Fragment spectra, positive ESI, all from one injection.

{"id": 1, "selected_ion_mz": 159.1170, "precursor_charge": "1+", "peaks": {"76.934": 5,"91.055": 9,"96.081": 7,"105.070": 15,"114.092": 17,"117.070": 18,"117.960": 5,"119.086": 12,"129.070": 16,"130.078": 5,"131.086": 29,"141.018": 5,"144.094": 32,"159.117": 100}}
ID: Ion formula C12H15+; adduct and structure open. Estimated probability 0.99. Energy setting: 27.5.
Assigned peaks: 159.117 = precursor; 144.094 = C11H12+•; 131.086 = C10H11+ (loss of C2H4); 130.078 = C10H10+•; 129.070 = C10H9+ (loss of C2H6); 119.086 = C9H11+ (loss of C3H4); 117.070 = C9H9+ (loss of C3H6); 105.070 = C8H9+ (loss of C4H6); 91.055 = C7H7+ (loss of C5H8)

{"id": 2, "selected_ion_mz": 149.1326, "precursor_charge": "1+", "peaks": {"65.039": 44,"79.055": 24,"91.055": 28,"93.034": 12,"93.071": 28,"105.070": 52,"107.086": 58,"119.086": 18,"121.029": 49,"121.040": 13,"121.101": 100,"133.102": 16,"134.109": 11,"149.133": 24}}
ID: Ion formula C11H17+; adduct and structure open. Estimated probability 1.00. Energy setting: 27.5.
Assigned peaks: 149.133 = precursor; 134.109 = C10H14+•; 133.102 = C10H13+ (loss of CH4); 121.101 = C9H13+ (loss of C2H4); 119.086 = C9H11+ (loss of C2H6); 107.086 = C8H11+ (loss of C3H6); 105.070 = C8H9+ (loss of C3H8); 93.071 = C7H9+ (loss of C4H8); 91.055 = C7H7+ (loss of C4H10); 79.055 = C6H7+ (loss of C5H10); 65.039 = C5H5+ (loss of C6H12)

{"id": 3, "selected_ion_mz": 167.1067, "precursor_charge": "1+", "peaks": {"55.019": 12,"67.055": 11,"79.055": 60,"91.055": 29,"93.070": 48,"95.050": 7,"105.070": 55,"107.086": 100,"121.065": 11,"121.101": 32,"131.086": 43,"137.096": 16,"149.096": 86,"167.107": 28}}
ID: Ion formula C10H15O2+; adduct and structure open. Estimated probability 1.00. Energy setting: 27.5.
Assigned peaks: 167.107 = precursor; 149.096 = C10H13O+ (loss of H2O); 137.096 = C9H13O+ (loss of CH2O); 131.086 = C10H11+ (loss of 2 H2O); 121.101 = C9H13+ (loss of CH2O2); 121.065 = C8H9O+ (loss of C2H6O); 107.086 = C8H11+ (loss of C2H4O2); 105.070 = C8H9+ (loss of C2H6O2); 95.050 = C6H7O+ (loss of C4H8O); 93.070 = C7H9+ (loss of C3H6O2); 91.055 = C7H7+ (loss of C3H8O2); 79.055 = C6H7+ (loss of C4H8O2); 67.055 = C5H7+; 55.019 = C3H3O+

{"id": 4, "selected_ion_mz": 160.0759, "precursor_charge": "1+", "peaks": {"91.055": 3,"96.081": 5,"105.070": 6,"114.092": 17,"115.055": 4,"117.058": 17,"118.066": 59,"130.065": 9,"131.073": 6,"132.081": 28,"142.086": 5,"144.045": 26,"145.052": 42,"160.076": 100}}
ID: Ion formula C10H10NO+; adduct and structure open. Estimated probability 1.00. Energy setting: 27.5.
Ranked candidates for C10H9NO [M+H]+: 6-methoxyquinoline, COc1ccc2ncccc2c1: 0.04; 3-Acetylindole, CC(=O)c1c[nH]c2ccccc12: 0.03; Indole-3-acetaldehyde, O=CCc1c[nH]c2ccccc12: 0.03; not listed: 0.90
Assigned peaks: 160.076 = precursor; 145.052 = C9H7NO+•; 144.045 = C9H6NO+ (loss of CH4); 132.081 = C9H10N+ (loss of CO); 130.065 = C9H8N+ (loss of CH2O); 118.066 = C8H8N+ (loss of C2H2O); 117.058 = C8H7N+•; 115.055 = C9H7+ (loss of CH3NO); 105.070 = C8H9+ (loss of C2HNO); 91.055 = C7H7+ (loss of C3H3NO)

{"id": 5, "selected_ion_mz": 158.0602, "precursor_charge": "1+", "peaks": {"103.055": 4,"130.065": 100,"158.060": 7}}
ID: Ion formula C10H8NO+; adduct and structure open. Estimated probability 0.98. Energy setting: 27.5.
Ranked candidates for C10H9NO2 [M+H-H2O]+: Indole-3-acetic acid, O=C(O)Cc1c[nH]c2ccccc12: 0.30; not listed: 0.70
Assigned peaks: 158.060 = precursor; 130.065 = C9H8N+ (loss of CO); 103.055 = C8H7+ (loss of C2HNO)

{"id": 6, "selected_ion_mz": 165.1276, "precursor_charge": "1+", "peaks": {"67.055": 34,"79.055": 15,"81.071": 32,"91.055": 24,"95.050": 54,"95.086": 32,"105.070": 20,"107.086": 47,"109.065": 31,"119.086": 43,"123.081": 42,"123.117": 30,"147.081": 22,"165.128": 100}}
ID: Ion formula C11H17O+; adduct and structure open. Estimated probability 1.00. Energy setting: 27.5.
Assigned peaks: 165.128 = precursor; 123.117 = C9H15+ (loss of C2H2O); 123.081 = C8H11O+ (loss of C3H6); 119.086 = C9H11+ (loss of C2H6O); 109.065 = C7H9O+ (loss of C4H8); 107.086 = C8H11+ (loss of C3H6O); 105.070 = C8H9+ (loss of C3H8O); 95.086 = C7H11+ (loss of C4H6O); 95.050 = C6H7O+ (loss of C5H10); 91.055 = C7H7+ (loss of C4H10O); 81.071 = C6H9+ (loss of C5H8O); 79.055 = C6H7+ (loss of C5H10O); 67.055 = C5H7+ (loss of C6H10O)

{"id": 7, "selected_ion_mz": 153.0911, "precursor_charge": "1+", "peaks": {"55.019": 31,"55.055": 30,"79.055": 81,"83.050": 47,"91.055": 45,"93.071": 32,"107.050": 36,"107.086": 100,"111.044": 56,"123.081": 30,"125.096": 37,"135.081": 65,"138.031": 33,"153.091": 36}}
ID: Ion formula C9H13O2+; adduct and structure open. Estimated probability 1.00. Energy setting: 27.5.
Assigned peaks: 153.091 = precursor; 135.081 = C9H11O+ (loss of H2O); 125.096 = C8H13O+ (loss of CO); 123.081 = C8H11O+ (loss of CH2O); 111.044 = C6H7O2+ (loss of C3H6); 107.086 = C8H11+ (loss of CH2O2); 107.050 = C7H7O+ (loss of C2H6O); 93.071 = C7H9+ (loss of C2H4O2); 91.055 = C7H7+ (loss of C2H6O2); 83.050 = C5H7O+ (loss of C4H6O); 79.055 = C6H7+ (loss of C3H6O2); 55.055 = C4H7+ (loss of C5H6O2); 55.019 = C3H3O+ (loss of C6H10O)

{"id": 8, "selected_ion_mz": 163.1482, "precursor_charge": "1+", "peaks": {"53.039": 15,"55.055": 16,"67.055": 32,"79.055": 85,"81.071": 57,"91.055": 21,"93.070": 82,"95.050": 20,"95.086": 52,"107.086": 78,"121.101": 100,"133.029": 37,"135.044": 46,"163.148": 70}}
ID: Ion formula C12H19+; adduct and structure open. Estimated probability 1.00. Energy setting: 27.5.
Assigned peaks: 163.148 = precursor; 121.101 = C9H13+ (loss of C3H6); 107.086 = C8H11+ (loss of C4H8); 95.086 = C7H11+ (loss of C5H8); 93.070 = C7H9+ (loss of C5H10); 91.055 = C7H7+ (loss of C5H12); 81.071 = C6H9+ (loss of C6H10); 79.055 = C6H7+ (loss of C6H12); 67.055 = C5H7+ (loss of C7H12); 55.055 = C4H7+; 53.039 = C4H5+

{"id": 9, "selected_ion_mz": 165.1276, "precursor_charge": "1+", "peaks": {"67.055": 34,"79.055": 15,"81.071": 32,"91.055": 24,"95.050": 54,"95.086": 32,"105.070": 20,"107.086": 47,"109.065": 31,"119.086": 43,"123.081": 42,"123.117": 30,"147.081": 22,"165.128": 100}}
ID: Ion formula C11H17O+; adduct and structure open. Estimated probability 1.00. Energy setting: 27.5.
Assigned peaks: 165.128 = precursor; 123.117 = C9H15+ (loss of C2H2O); 123.081 = C8H11O+ (loss of C3H6); 119.086 = C9H11+ (loss of C2H6O); 109.065 = C7H9O+ (loss of C4H8); 107.086 = C8H11+ (loss of C3H6O); 105.070 = C8H9+ (loss of C3H8O); 95.086 = C7H11+ (loss of C4H6O); 95.050 = C6H7O+ (loss of C5H10); 91.055 = C7H7+ (loss of C4H10O); 81.071 = C6H9+ (loss of C5H8O); 79.055 = C6H7+ (loss of C5H10O); 67.055 = C5H7+ (loss of C6H10O)

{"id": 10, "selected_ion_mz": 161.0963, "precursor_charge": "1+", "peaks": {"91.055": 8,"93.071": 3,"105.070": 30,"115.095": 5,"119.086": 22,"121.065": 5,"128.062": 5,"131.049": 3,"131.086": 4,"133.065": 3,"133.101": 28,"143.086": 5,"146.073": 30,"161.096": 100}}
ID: Ion formula C11H13O+; adduct and structure open. Estimated probability 1.00. Energy setting: 27.5.
Ranked candidates: 2,8-dimethyl-3,4-dihydro-2H-chromen-4-ol, Cc1cccc2c1OC(C)CC2O as [M+H-H2O]+: 0.04; 2,6-dimethyl-2H-chromene, Cc1ccc2c(c1)C=CC(C)O2 as [M+H]+: 0.03; 2,7-dimethyl-2H-chromene, Cc1ccc2c(c1)OC(C)C=C2 as [M+H]+: 0.03; Cc1ccc2c(c1)C(O)C(C)CO2 as [M+H-H2O]+ (in silico): 0.03; not listed: 0.87
Assigned peaks: 161.096 = precursor; 146.073 = C10H10O+•; 143.086 = C11H11+ (loss of H2O); 133.101 = C10H13+ (loss of CO); 133.065 = C9H9O+ (loss of C2H4); 131.086 = C10H11+ (loss of CH2O); 131.049 = C9H7O+ (loss of C2H6); 128.062 = C10H8+•; 121.065 = C8H9O+ (loss of C3H4); 119.086 = C9H11+ (loss of C2H2O); 105.070 = C8H9+ (loss of C3H4O); 93.071 = C7H9+ (loss of C4H4O); 91.055 = C7H7+ (loss of C4H6O)

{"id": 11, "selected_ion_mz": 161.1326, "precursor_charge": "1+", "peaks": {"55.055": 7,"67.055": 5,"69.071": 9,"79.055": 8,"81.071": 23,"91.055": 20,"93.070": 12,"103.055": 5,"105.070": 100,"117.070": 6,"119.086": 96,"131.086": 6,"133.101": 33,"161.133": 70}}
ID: Ion formula C12H17+; adduct and structure open. Estimated probability 0.99. Energy setting: 27.5.
Assigned peaks: 161.133 = precursor; 133.101 = C10H13+ (loss of C2H4); 131.086 = C10H11+ (loss of C2H6); 119.086 = C9H11+ (loss of C3H6); 117.070 = C9H9+ (loss of C3H8); 105.070 = C8H9+ (loss of C4H8); 103.055 = C8H7+ (loss of C4H10); 93.070 = C7H9+ (loss of C5H8); 91.055 = C7H7+ (loss of C5H10); 81.071 = C6H9+ (loss of C6H8); 79.055 = C6H7+ (loss of C6H10); 69.071 = C5H9+ (loss of C7H8); 67.055 = C5H7+ (loss of C7H10); 55.055 = C4H7+

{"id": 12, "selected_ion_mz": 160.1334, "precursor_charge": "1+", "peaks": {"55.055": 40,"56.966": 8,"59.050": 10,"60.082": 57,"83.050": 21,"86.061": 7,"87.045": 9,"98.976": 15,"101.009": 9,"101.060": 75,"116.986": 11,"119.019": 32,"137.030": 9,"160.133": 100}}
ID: Ion formula C8H18NO2+; adduct and structure open. Estimated probability 1.00. Energy setting: 27.5.
Assigned peaks: 160.133 = precursor; 101.060 = C5H9O2+ (loss of C3H9N); 87.045 = C4H7O2+ (loss of C4H11N); 86.061 = C4H8NO+ (loss of C4H10O); 83.050 = C5H7O+ (loss of C3H11NO); 60.082 = C3H10N+; 59.050 = C3H7O+; 55.055 = C4H7+

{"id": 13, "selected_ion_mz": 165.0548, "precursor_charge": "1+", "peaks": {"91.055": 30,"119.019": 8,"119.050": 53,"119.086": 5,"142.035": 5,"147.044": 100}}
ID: Neutral formula C9H8O3 ([M+H]+); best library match p-coumaric acid, SMILES O=C(O)C=Cc1ccc(O)cc1. Alternative with the same formula: 3-hydroxycinnamic acid (O=C(O)C=Cc1cccc(O)c1). (Phenylpropanoids and polyketides / Cinnamic acids and derivatives). Energy setting: 27.5.
Assigned peaks: 147.044 = C9H7O2+ (loss of H2O); 119.050 = C8H7O+ (loss of CH2O2); 91.055 = C7H7+ (loss of C2H2O3)

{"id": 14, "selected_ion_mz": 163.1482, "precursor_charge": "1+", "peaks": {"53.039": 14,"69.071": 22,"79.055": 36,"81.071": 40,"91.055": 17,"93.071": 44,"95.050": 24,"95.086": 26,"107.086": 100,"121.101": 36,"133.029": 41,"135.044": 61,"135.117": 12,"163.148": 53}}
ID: Ion formula C12H19+; adduct and structure open. Estimated probability 1.00. Energy setting: 27.5.
Assigned peaks: 163.148 = precursor; 135.117 = C10H15+ (loss of C2H4); 121.101 = C9H13+ (loss of C3H6); 107.086 = C8H11+ (loss of C4H8); 95.086 = C7H11+ (loss of C5H8); 93.071 = C7H9+ (loss of C5H10); 91.055 = C7H7+ (loss of C5H12); 81.071 = C6H9+ (loss of C6H10); 79.055 = C6H7+ (loss of C6H12); 69.071 = C5H9+ (loss of C7H10); 53.039 = C4H5+

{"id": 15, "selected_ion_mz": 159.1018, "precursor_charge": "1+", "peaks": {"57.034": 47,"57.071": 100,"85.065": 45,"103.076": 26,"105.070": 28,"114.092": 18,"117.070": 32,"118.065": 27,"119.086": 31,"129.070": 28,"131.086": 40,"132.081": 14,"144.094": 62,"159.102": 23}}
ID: Ion formula C8H15O3+; adduct and structure open. Estimated probability 1.00. Energy setting: 27.5.
Assigned peaks: 159.102 = precursor; 105.070 = C8H9+ (loss of 3 H2O); 103.076 = C5H11O2+ (loss of C3H4O); 85.065 = C5H9O+ (loss of C3H6O2); 57.071 = C4H9+; 57.034 = C3H5O+

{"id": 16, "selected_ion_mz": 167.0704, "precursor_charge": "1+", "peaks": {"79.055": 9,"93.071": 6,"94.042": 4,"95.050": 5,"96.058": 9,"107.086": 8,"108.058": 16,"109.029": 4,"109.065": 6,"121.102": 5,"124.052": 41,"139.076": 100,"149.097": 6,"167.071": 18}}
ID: [M+H]+ of C9H10O3. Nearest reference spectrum 3,4-Dimethoxybenzaldehyde, c1c(C=O)ccc(OC)c1OC; the fit is partial, so an isomer is as likely. Compound class: Benzenoids / Benzene and substituted derivatives. Energy setting: 27.5.
Assigned peaks: 167.071 = precursor; 139.076 = C8H11O2+ (loss of CO); 124.052 = C7H8O2+•; 109.065 = C7H9O+ (loss of C2H2O2); 109.029 = C6H5O2+ (loss of C3H6O); 108.058 = C7H8O+•; 95.050 = C6H7O+ (loss of C3H4O2)

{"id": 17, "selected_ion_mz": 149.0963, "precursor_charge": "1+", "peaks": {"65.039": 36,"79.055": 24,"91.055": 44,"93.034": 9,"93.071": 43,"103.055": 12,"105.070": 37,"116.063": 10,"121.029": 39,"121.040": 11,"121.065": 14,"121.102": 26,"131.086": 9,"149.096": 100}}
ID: Ion formula C10H13O+; adduct and structure open. Estimated probability 1.00. Energy setting: 27.5.
Assigned peaks: 149.096 = precursor; 131.086 = C10H11+ (loss of H2O); 121.102 = C9H13+ (loss of CO); 121.065 = C8H9O+ (loss of C2H4); 116.063 = C9H8+•; 105.070 = C8H9+ (loss of C2H4O); 103.055 = C8H7+ (loss of C2H6O); 93.071 = C7H9+ (loss of C3H4O); 93.034 = C6H5O+ (loss of C4H8); 91.055 = C7H7+ (loss of C3H6O); 79.055 = C6H7+ (loss of C4H6O); 65.039 = C5H5+ (loss of C5H8O)

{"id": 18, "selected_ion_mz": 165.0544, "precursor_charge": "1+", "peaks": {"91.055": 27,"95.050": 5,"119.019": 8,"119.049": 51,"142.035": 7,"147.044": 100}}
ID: Ion formula C9H9O3+; adduct and structure open. Class: Cinnamic acids and derivatives. Estimated probability 1.00. Energy setting: 27.5.
Assigned peaks: 147.044 = C9H7O2+ (loss of H2O); 119.049 = C8H7O+ (loss of CH2O2); 95.050 = C6H7O+ (loss of C3H2O2); 91.055 = C7H7+ (loss of C2H2O3)

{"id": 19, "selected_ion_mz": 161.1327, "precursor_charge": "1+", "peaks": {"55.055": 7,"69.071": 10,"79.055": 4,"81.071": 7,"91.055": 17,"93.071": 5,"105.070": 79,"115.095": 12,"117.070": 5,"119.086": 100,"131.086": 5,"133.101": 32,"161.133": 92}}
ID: Ion formula C12H17+; adduct and structure open. Estimated probability 0.99. Energy setting: 27.5.
Assigned peaks: 161.133 = precursor; 133.101 = C10H13+ (loss of C2H4); 131.086 = C10H11+ (loss of C2H6); 119.086 = C9H11+ (loss of C3H6); 117.070 = C9H9+ (loss of C3H8); 105.070 = C8H9+ (loss of C4H8); 93.071 = C7H9+ (loss of C5H8); 91.055 = C7H7+ (loss of C5H10); 81.071 = C6H9+ (loss of C6H8); 79.055 = C6H7+ (loss of C6H10); 69.071 = C5H9+ (loss of C7H8); 55.055 = C4H7+

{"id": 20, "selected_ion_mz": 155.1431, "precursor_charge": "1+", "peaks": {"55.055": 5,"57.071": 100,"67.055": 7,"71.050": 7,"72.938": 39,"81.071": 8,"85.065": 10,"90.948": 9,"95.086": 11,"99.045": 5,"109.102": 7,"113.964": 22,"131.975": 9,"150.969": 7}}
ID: C10H19O+; most likely C10H18O as [M+H]+. No structure assigned. Estimated probability 0.98. Energy setting: 27.5.
Assigned peaks: 109.102 = C8H13+ (loss of C2H6O); 95.086 = C7H11+ (loss of C3H8O); 85.065 = C5H9O+ (loss of C5H10); 81.071 = C6H9+ (loss of C4H10O); 71.050 = C4H7O+ (loss of C6H12); 67.055 = C5H7+ (loss of C5H12O); 57.071 = C4H9+ (loss of C6H10O); 55.055 = C4H7+

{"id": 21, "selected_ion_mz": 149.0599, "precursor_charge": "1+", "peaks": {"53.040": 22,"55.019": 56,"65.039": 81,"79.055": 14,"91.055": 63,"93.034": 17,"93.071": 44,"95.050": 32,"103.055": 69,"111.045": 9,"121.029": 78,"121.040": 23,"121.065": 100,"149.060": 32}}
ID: Ion formula C9H9O2+; adduct and structure open. Estimated probability 1.00. Energy setting: 27.5.
Assigned peaks: 149.060 = precursor; 121.065 = C8H9O+ (loss of CO); 121.029 = C7H5O2+ (loss of C2H4); 111.045 = C6H7O2+ (loss of C3H2); 103.055 = C8H7+ (loss of CH2O2); 95.050 = C6H7O+ (loss of C3H2O); 93.071 = C7H9+ (loss of C2O2); 93.034 = C6H5O+ (loss of C3H4O); 91.055 = C7H7+ (loss of C2H2O2); 79.055 = C6H7+ (loss of C3H2O2); 65.039 = C5H5+ (loss of C4H4O2); 55.019 = C3H3O+ (loss of C6H6O); 53.040 = C4H5+ (loss of C5H4O2)

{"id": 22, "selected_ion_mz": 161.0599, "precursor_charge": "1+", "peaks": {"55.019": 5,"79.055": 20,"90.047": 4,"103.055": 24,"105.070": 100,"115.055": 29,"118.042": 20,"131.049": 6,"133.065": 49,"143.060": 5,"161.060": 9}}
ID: Ion formula C10H9O2+; adduct and structure open. Estimated probability 1.00. Energy setting: 27.5.
Ranked candidates for C10H8O2 [M+H]+: Viburtinal, Cc1cocc2c(C=O)ccc1-2: 0.09; 3-methyl-1-benzofuran-7-carbaldehyde, Cc1coc2c(C=O)cccc12: 0.04; not listed: 0.87
Assigned peaks: 161.060 = precursor; 133.065 = C9H9O+ (loss of CO); 131.049 = C9H7O+ (loss of CH2O); 118.042 = C8H6O+•; 115.055 = C9H7+ (loss of CH2O2); 105.070 = C8H9+ (loss of C2O2); 103.055 = C8H7+ (loss of C2H2O2); 79.055 = C6H7+ (loss of C4H2O2); 55.019 = C3H3O+

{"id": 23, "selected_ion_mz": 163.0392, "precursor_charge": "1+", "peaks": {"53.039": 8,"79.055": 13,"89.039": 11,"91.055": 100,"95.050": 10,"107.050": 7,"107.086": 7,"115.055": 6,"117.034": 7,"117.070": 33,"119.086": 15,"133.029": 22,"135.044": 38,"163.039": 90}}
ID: Ion formula C9H7O3+; adduct and structure open. Estimated probability 1.00. Energy setting: 27.5.
Assigned peaks: 163.039 = precursor; 135.044 = C8H7O2+ (loss of CO); 133.029 = C8H5O2+ (loss of CH2O); 117.034 = C8H5O+ (loss of CH2O2); 107.050 = C7H7O+ (loss of C2O2); 91.055 = C7H7+ (loss of C2O3); 89.039 = C7H5+ (loss of C2H2O3); 79.055 = C6H7+ (loss of C3O3)

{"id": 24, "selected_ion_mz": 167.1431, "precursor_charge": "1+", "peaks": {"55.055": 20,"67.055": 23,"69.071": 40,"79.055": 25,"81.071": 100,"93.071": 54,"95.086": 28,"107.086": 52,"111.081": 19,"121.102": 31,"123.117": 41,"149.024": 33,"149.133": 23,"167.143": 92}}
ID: Ion formula C11H19O+; adduct and structure open. Estimated probability 1.00. Energy setting: 27.5.
Assigned peaks: 167.143 = precursor; 149.133 = C11H17+ (loss of H2O); 123.117 = C9H15+ (loss of C2H4O); 121.102 = C9H13+ (loss of C2H6O); 111.081 = C7H11O+ (loss of C4H8); 107.086 = C8H11+ (loss of C3H8O); 95.086 = C7H11+ (loss of C4H8O); 93.071 = C7H9+ (loss of C4H10O); 81.071 = C6H9+ (loss of C5H10O); 79.055 = C6H7+ (loss of C5H12O); 69.071 = C5H9+ (loss of C6H10O); 67.055 = C5H7+; 55.055 = C4H7+

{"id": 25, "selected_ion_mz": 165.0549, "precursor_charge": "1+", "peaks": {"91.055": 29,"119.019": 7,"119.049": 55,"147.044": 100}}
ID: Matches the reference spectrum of p-coumaric acid. Formula C9H8O3, ion [M+H]+, structure c1cc(O)ccc1C=CC(=O)O. Alternative with the same formula: 3-hydroxycinnamic acid (O=C(O)C=Cc1cccc(O)c1). (Phenylpropanoids and polyketides / Cinnamic acids and derivatives). Energy setting: 27.5.
Assigned peaks: 147.044 = C9H7O2+ (loss of H2O); 119.049 = C8H7O+ (loss of CH2O2); 91.055 = C7H7+ (loss of C2H2O3)

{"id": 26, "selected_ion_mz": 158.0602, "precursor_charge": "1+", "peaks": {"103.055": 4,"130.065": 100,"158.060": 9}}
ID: Ion formula C10H8NO+; adduct and structure open. Estimated probability 1.00. Energy setting: 27.5.
Assigned peaks: 158.060 = precursor; 130.065 = C9H8N+ (loss of CO); 103.055 = C8H7+ (loss of C2HNO)

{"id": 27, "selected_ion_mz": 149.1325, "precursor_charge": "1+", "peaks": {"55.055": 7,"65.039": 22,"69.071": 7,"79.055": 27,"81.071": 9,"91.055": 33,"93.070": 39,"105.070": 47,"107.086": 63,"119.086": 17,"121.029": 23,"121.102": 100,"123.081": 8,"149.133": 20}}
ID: Ion formula C11H17+; adduct and structure open. Estimated probability 1.00. Energy setting: 27.5.
Assigned peaks: 149.133 = precursor; 121.102 = C9H13+ (loss of C2H4); 119.086 = C9H11+ (loss of C2H6); 107.086 = C8H11+ (loss of C3H6); 105.070 = C8H9+ (loss of C3H8); 93.070 = C7H9+ (loss of C4H8); 91.055 = C7H7+ (loss of C4H10); 81.071 = C6H9+ (loss of C5H8); 79.055 = C6H7+ (loss of C5H10); 69.071 = C5H9+ (loss of C6H8); 65.039 = C5H5+ (loss of C6H12); 55.055 = C4H7+ (loss of C7H10)

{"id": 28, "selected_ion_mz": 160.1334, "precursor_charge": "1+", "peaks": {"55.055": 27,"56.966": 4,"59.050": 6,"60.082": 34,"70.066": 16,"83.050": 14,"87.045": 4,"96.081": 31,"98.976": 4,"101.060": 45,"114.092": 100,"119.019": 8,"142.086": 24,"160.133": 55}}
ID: Ion formula C8H18NO2+; adduct and structure open. Estimated probability 1.00. Energy setting: 27.5.
Assigned peaks: 160.133 = precursor; 114.092 = C6H12NO+ (loss of C2H6O); 101.060 = C5H9O2+ (loss of C3H9N); 96.081 = C6H10N+ (loss of C2H8O2); 87.045 = C4H7O2+ (loss of C4H11N); 83.050 = C5H7O+ (loss of C3H11NO); 70.066 = C4H8N+ (loss of C4H10O2); 60.082 = C3H10N+; 59.050 = C3H7O+; 55.055 = C4H7+

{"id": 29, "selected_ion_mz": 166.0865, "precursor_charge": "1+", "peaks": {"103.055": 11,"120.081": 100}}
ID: C9H11NO2, seen as [M+H]+. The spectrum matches Phenylalanine, O=C(O)C(N)Cc1ccccc1 (MSI level 2). Stereochemistry is not determined. Belongs to Organic acids and derivatives > Carboxylic acids and derivatives. Energy setting: 27.5.
Assigned peaks: 120.081 = C8H10N+ (loss of CH2O2); 103.055 = C8H7+ (loss of CH5NO2)

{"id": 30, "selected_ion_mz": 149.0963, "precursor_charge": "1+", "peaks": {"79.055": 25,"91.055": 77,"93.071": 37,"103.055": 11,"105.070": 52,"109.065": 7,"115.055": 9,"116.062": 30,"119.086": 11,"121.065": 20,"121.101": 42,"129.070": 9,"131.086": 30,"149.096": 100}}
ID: Ion formula C10H13O+; adduct and structure open. Estimated probability 1.00. Energy setting: 27.5.
Assigned peaks: 149.096 = precursor; 131.086 = C10H11+ (loss of H2O); 121.101 = C9H13+ (loss of CO); 121.065 = C8H9O+ (loss of C2H4); 119.086 = C9H11+ (loss of CH2O); 116.062 = C9H8+•; 115.055 = C9H7+ (loss of CH6O); 109.065 = C7H9O+ (loss of C3H4); 105.070 = C8H9+ (loss of C2H4O); 103.055 = C8H7+ (loss of C2H6O); 93.071 = C7H9+ (loss of C3H4O); 91.055 = C7H7+ (loss of C3H6O); 79.055 = C6H7+ (loss of C4H6O)

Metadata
Organism listed for the study: Perilla frutescens
MS platform: Q Exactive
Dataset: Reference metabolome of Perilla frutescens, several tissues, redundant spectra removed
